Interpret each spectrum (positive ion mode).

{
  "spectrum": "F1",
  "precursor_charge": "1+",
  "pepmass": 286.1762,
  "ions": [[70.0653, 100, "C4H8N+"], [116.0707, 26, "C5H10NO2+"], [72.0809, 24, "C4H10N+"], [86.0965, 20, "C5H12N+"], [286.1767, 14, "precursor"], [110.0714, 10, "C5H8N3+"], [141.1023, 9, "C7H13N2O+"], [169.0972, 9], [215.1392, 9], [183.1494, 9, "C10H19N2O+"]]
}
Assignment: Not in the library, but it fragments like Pro-ile (CCC(C)C(NC(=O)C1CCCN1)C(=O)O) offset by +57.0215 = +C2H3NO. Formula C13H23N3O4, [M+H]+. The formula is firmer than the structure. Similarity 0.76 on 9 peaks. Elutes at 44 s.

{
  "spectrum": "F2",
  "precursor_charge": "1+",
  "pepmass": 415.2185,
  "ions": [[70.0652, 100, "C4H8N+"], [86.0964, 32, "C5H12N+"], [187.1077, 18, "C8H15N2O3+"], [127.0866, 17, "C6H11N2O+"], [173.0922, 14, "C7H13N2O3+"], [155.0815, 11, "C7H11N2O2+"], [72.0809, 10, "C4H10N+"], [84.0444, 7, "C4H6NO+"], [84.0808, 7, "C5H10N+"], [110.0714, 6, "C5H8N3+"]]
}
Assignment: C18H31N4O7+; most likely C18H30N4O7 as [M+H]+. No structure assigned. Class: Polypeptides. Confidence 0.99. Elutes at 96 s.

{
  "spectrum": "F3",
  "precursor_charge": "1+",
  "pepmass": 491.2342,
  "ions": [[86.0965, 100, "C5H12N+"], [84.0445, 56, "C4H6NO+"], [102.0550, 32, "C4H8NO2+"], [70.0652, 29, "C4H8N+"], [231.0978, 19, "C9H15N2O5+"], [72.0808, 18, "C4H10N+"], [74.0601, 13, "C3H8NO+"], [233.1498, 13, "C10H21N2O4+"], [259.0916, 12, "C10H15N2O6+"], [88.0394, 11, "C3H6NO2+"]]
}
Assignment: The ion is C20H35N4O10+. This ion alone may not settle the call. Confidence 0.96. Elutes at 113 s.

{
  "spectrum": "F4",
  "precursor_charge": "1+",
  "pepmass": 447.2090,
  "ions": [[86.0964, 100, "C5H12N+"], [72.0808, 85, "C4H10N+"], [84.0444, 66, "C4H6NO+"], [102.0550, 39, "C4H8NO2+"], [70.0652, 25, "C4H8N+"], [243.1340, 19, "C11H19N2O4+"], [187.0715, 19, "C7H11N2O4+"], [141.0659, 17, "C6H9N2O2+"], [201.1235, 14, "C9H17N2O3+"], [201.0870, 11, "C8H13N2O4+"]]
}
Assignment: C18H31N4O9+; most likely C18H30N4O9 as [M+H]+. No structure assigned. Class: Polypeptides. Confidence 0.93. Elutes at 116 s.

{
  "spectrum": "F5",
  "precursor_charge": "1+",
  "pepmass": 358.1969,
  "ions": [[70.0652, 100, "C4H8N+"], [86.0964, 50, "C5H12N+"], [132.1019, 23, "C6H14NO2+"], [84.0444, 20, "C4H6NO+"], [245.1131, 13, "C10H17N2O5+"], [209.0921, 13, "C10H13N2O3+"], [84.0808, 12, "C5H10N+"], [181.0971, 12, "C9H13N2O2+"], [116.0706, 11, "C5H10NO2+"], [110.0713, 10, "C5H8N3+"]]
}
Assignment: C16H28N3O6+; most likely C16H27N3O6 as [M+H]+. No structure assigned. Class: Carboxylic acids and derivatives. Confidence 0.96. Elutes at 118 s.
Ranked candidates for C16H27N3O6 [M+H]+: Pro-Glu-Ile, CCC(C)C(NC(=O)C(CCC(=O)O)NC(=O)C1CCCN1)C(=O)O: 0.12 | Glu-Ile-Pro, CCC(C)C(NC(=O)C(N)CCC(=O)O)C(=O)N1CCCC1C(=O)O: 0.03 | not listed: 0.85

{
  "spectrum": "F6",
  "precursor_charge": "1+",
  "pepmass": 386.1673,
  "ions": [[110.0713, 100, "C5H8N3+"], [386.1664, 21, "precursor"], [267.1087, 21, "C11H15N4O4+"], [70.0652, 20, "C4H8N+"], [72.0808, 9, "C4H10N+"], [83.0604, 7, "C4H7N2+"], [239.1137, 7, "C10H15N4O3+"], [176.0818, 7, "C9H10N3O+"], [93.0448, 6, "C5H5N2+"], [194.0926, 6, "C9H12N3O2+"]]
}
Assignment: C15H24N5O7+; most likely C15H23N5O7 as [M+H]+. No structure assigned. Class: Polypeptides. Confidence 0.96. Elutes at 119 s.
Ranked candidates for C15H23N5O7 [M+H]+: CC(O)C(NC(=O)C(CCC(=O)O)NC(=O)C(N)Cc1cnc[nH]1)C(=O)O: 0.48 | not listed: 0.52

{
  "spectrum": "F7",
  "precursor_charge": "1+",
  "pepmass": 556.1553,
  "ions": [[136.0619, 100, "C5H6N5+"], [81.0336, 17, "C5H5O+"], [70.0652, 11, "C4H8N+"], [110.0714, 9, "C5H8N3+"], [127.0503, 4, "C5H7N2O2+"], [86.0965, 3], [225.0872, 2], [72.0808, 2]]
}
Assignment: The ion is C20H27N7O10P+. Confidence 0.97. Elutes at 125 s.

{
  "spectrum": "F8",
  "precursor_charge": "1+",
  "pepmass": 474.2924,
  "ions": [[86.0964, 100, "C5H12N+"], [248.1241, 41, "C9H18N3O5+"], [70.0652, 32, "C4H8N+"], [72.0808, 29, "C4H10N+"], [84.0444, 23, "C4H6NO+"], [130.0499, 22, "C5H8NO3+"], [147.0764, 21, "C5H11N2O3+"], [74.0601, 16, "C3H8NO+"], [199.1806, 10, "C11H23N2O+"], [474.2982, 8]]
}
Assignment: C21H40N5O7+; most likely C21H39N5O7 as [M+H]+. No structure assigned. Confidence 0.99. Elutes at 127 s.
Ranked candidates for C21H39N5O7 [M+H]+: CCC(C)C(N)C(=O)NC(C(=O)NC(C(=O)NC(CCC(N)=O)C(=O)O)C(C)O)C(C)CC (in silico): 0.07 | CCC(C)C(NC(=O)C(N)CC(C)C)C(=O)NC(C(=O)NC(CCC(N)=O)C(=O)O)C(C)O (in silico): 0.03 | CCC(C)C(N)C(=O)NC(CC(C)C)C(=O)NC(C(=O)NC(CCC(N)=O)C(=O)O)C(C)O (in silico): 0.03 | not listed: 0.87

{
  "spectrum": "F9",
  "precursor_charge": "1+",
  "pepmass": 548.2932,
  "ions": [[86.0964, 100, "C5H12N+"], [72.0808, 96, "C4H10N+"], [159.1128, 92, "C7H15N2O2+"], [70.0652, 91, "C4H8N+"], [231.0974, 56, "C9H15N2O5+"], [74.0600, 47, "C3H8NO+"], [84.0444, 42, "C4H6NO+"], [203.1026, 39, "C8H15N2O4+"], [187.1078, 29, "C8H15N2O3+"], [362.1920, 28, "C15H28N3O7+"]]
}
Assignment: C23H42N5O10+; most likely C23H41N5O10 as [M+H]+. No structure assigned. Class: Carboxylic acids and derivatives. Confidence 0.95. Elutes at 135 s.
Ranked candidates for C23H41N5O10 [M+H]+: CC(C)CC(NC(=O)C(NC(=O)C(N)CO)C(C)C)C(=O)NC(CCC(=O)O)C(=O)NC(C(=O)O)C(C)O (in silico): 0.12 | not listed: 0.88

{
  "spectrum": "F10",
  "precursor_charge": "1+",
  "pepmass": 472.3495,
  "ions": [[70.0652, 100, "C4H8N+"], [86.0964, 92, "C5H12N+"], [72.0808, 55, "C4H10N+"], [84.0808, 22, "C5H10N+"], [472.3504, 22, "precursor"], [129.1022, 14, "C6H13N2O+"], [229.1547, 12, "C11H21N2O3+"], [185.1649, 11, "C10H21N2O+"], [147.1128, 9, "C6H15N2O2+"], [215.1390, 9, "C10H19N2O3+"]]
}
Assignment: C23H46N5O5+; most likely C23H45N5O5 as [M+H]+. No structure assigned. Confidence 0.87. Elutes at 136 s.

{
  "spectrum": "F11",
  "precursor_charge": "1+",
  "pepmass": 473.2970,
  "ions": [[86.0964, 100, "C5H12N+"], [72.0808, 39, "C4H10N+"], [70.0652, 31, "C4H8N+"], [243.1339, 26, "C11H19N2O4+"], [185.1650, 16, "C10H21N2O+"], [84.0444, 12, "C4H6NO+"], [213.1597, 11, "C11H21N2O2+"], [197.1286, 10, "C10H17N2O2+"], [261.1443, 7, "C11H21N2O5+"], [132.1019, 6, "C6H14NO2+"]]
}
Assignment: C22H41N4O7+; most likely C22H40N4O7 as [M+H]+. No structure assigned. Confidence 0.99. Elutes at 141 s.

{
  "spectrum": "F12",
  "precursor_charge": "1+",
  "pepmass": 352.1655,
  "ions": [[159.0918, 100, "C10H11N2+"], [120.0809, 77, "C8H10N+"], [335.1391, 61, "C20H19N2O3+ (NH3 lost)"], [132.0809, 49, "C9H10N+"], [144.0808, 46, "C10H10N+"], [227.1070, 39], [130.0653, 35, "C9H8N+"], [146.0601, 25, "C9H8NO+"], [188.0707, 22, "C11H10NO2+"], [162.0549, 21]]
}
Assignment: C20H21N3O3, [M+H]+: Trp-Phe or an isomer (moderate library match). NC(Cc1c[nH]c2ccccc12)C(=O)NC(Cc1ccccc1)C(=O)O. Class: Organic acids and derivatives / Carboxylic acids and derivatives. Elutes at 143 s.

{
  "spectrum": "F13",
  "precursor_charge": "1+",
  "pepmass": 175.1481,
  "ions": [[175.1482, 100, "precursor"], [119.0856, 69, "C9H11+ (C4H8 lost)"], [133.1012, 63, "C10H13+ (C3H6 lost)"], [105.0699, 21, "C8H9+ (C5H10 lost)"], [72.0809, 18], [69.0700, 17, "C5H9+"], [147.1169, 10, "C11H15+ (C2H4 lost)"], [112.0758, 9], [91.0543, 8, "C7H7+ (C6H12 lost)"], [55.0546, 7, "C4H7+"]]
}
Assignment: The ion is C13H19+. Confidence 1.00. Elutes at 144 s.

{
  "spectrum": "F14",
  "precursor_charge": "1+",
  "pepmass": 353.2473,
  "ions": [[353.2488, 100, "precursor"], [271.1694, 38, "C18H23O2+ (C6H10 lost)"], [143.0856, 31, "C11H11+"], [335.2364, 29, "C24H31O+ (H2O lost)"], [235.1483, 25, "C18H19+"], [95.0856, 22, "C7H11+"], [81.0699, 21, "C6H9+"], [157.1013, 19, "C12H13+"], [253.1588, 17, "C18H21O+"], [145.1012, 17, "C11H13+"]]
}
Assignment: Precursor ion composition C24H33O2+; no structure assigned. Elutes at 159 s.

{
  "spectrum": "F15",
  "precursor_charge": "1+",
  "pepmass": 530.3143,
  "ions": [[476.2835, 100, "C27H42NO4S+ (3 H2O lost)"], [126.0220, 85, "C2H8NO3S+"], [70.0652, 50, "C4H8N+"], [86.0964, 49, "C5H12N+"], [145.1013, 30, "C11H13+"], [145.0608, 25], [351.2679, 24, "C25H35O+"], [308.1674, 23, "C17H26NO2S+"], [81.0699, 21, "C6H9+"], [222.1853, 21, "C14H24NO+"]]
}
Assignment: C27H48NO7S+; most likely C27H47NO7S as [M+H]+. No structure assigned. Class: Steroids and steroid derivatives. Confidence 0.95. Elutes at 159 s.
Ranked candidates for C27H47NO7S [M+H]+: CC(CCCC(=O)NCCS(=O)(=O)O)C1CCC2C3C(O)CC4CC(O)CCC4(C)C3CC(O)C12C (in silico): 0.15 | CCC12C(O)CC3C(C(O)CC4CC(O)CCC43C)C1CCC2C(C)CCC(=O)NCCS(=O)(=O)O: 0.03 | not listed: 0.82

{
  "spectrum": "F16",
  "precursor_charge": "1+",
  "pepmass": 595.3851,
  "ions": [[383.3307, 100, "C27H43O+"], [345.1796, 43], [365.3202, 40, "C27H41+"], [141.0183, 34, "C6H5O4+"], [95.0855, 27, "C7H11+"], [109.1012, 26, "C8H13+"], [81.0700, 24, "C6H9+"], [127.1117, 23, "C8H15O+"], [107.0856, 21, "C8H11+"], [121.1012, 20, "C9H13+"]]
}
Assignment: The ion is C33H55O9+. Class: Steroids and steroid derivatives. Confidence 0.99. Elutes at 160 s.

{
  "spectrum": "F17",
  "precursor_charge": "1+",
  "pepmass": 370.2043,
  "ions": [[105.0700, 100, "C8H9+"], [122.0271, 95, "C3H8NO2S+"], [91.0543, 80, "C7H7+"], [119.0856, 80, "C9H11+"], [189.1639, 77, "C14H21+"], [133.1012, 59, "C10H13+"], [81.0699, 51, "C6H9+"], [67.0544, 51, "C5H7+"], [79.0543, 48, "C6H7+"], [93.0699, 38, "C7H9+"]]
}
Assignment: C19H32NO4S+; most likely C19H31NO4S as [M+H]+. No structure assigned. Confidence 0.92. Elutes at 161 s.
Ranked candidates for C19H31NO4S [M+H]+: CCCCCCCC=CC=CC=CC(CC(=O)O)SCC(N)C(=O)O (in silico): 0.14 | not listed: 0.86

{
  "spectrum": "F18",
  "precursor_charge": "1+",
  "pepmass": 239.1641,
  "ions": [[109.1012, 100, "C8H13+"], [221.1536, 86, "C14H21O2+ (H2O lost)"], [69.0700, 73, "C5H9+"], [123.1168, 37, "C9H15+"], [95.0856, 31, "C7H11+"], [67.0544, 31, "C5H7+"], [81.0699, 26, "C6H9+"], [153.0910, 26, "C9H13O2+ (C5H10O lost)"], [165.0910, 19, "C10H13O2+ (C4H10O lost)"], [83.0128, 17, "C4H3O2+"]]
}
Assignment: The ion is C14H23O3+. Confidence 1.00. Elutes at 163 s.

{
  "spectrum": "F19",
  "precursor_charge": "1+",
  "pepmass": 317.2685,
  "ions": [[69.0700, 100, "C5H9+"], [95.0855, 79, "C7H11+"], [83.0855, 75, "C6H11+"], [81.0699, 75, "C6H9+"], [97.1012, 73, "C7H13+"], [55.0546, 67, "C4H7+"], [263.2371, 48, "C18H31O+ (3 H2O lost)"], [67.0544, 47, "C5H7+"], [281.2484, 43], [109.1012, 41, "C8H13+"]]
}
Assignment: [M+H]+ of C18H36O4. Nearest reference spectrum 9,10-Dihydroxystearic acid, CCCCCCCCC(O)C(O)CCCCCCCC(=O)O; the fit is partial, so an isomer is as likely. Chain, branch and double-bond positions are not determined. Class: Lipids and lipid-like molecules > Fatty Acyls. Elutes at 163 s.

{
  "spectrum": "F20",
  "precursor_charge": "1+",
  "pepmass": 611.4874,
  "ions": [[81.0699, 100, "C6H9+"], [67.0544, 85, "C5H7+"], [95.0856, 80, "C7H11+"], [279.2319, 68, "C18H31O2+"], [109.1013, 44, "C8H13+"], [611.4877, 37, "precursor"], [93.0699, 34, "C7H9+"], [79.0543, 30, "C6H7+"], [69.0700, 27, "C5H9+"], [55.0546, 24, "C4H7+"]]
}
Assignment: Ion formula probably C36H67O7+. Confidence 0.77. Elutes at 167 s.
Ranked candidates for C36H68O8 [M+H-H2O]+: CCCCCC=CCC(O)C(O)CCCCCCCC(=O)OC(CCCCCCCC(=O)O)C(O)CCCCCCCCO (in silico): 0.07 | CCCCCC=CCC(O)C(O)CCCCCCCC(=O)OC(CCCCCCCC(=O)O)C(O)CC(O)CCCCCC (in silico): 0.06 | not listed: 0.87

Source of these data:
Source: Mus musculus
Mass spectrometer: Q Exactive
Preparation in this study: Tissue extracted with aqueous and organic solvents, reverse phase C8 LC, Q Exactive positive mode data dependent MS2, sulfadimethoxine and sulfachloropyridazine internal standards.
Material: small intestine contents
Treatment: uninfected control
Method: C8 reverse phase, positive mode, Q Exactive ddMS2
Time: 89 days post infection
Dataset: Mice GIMap Small-Intestine Positive
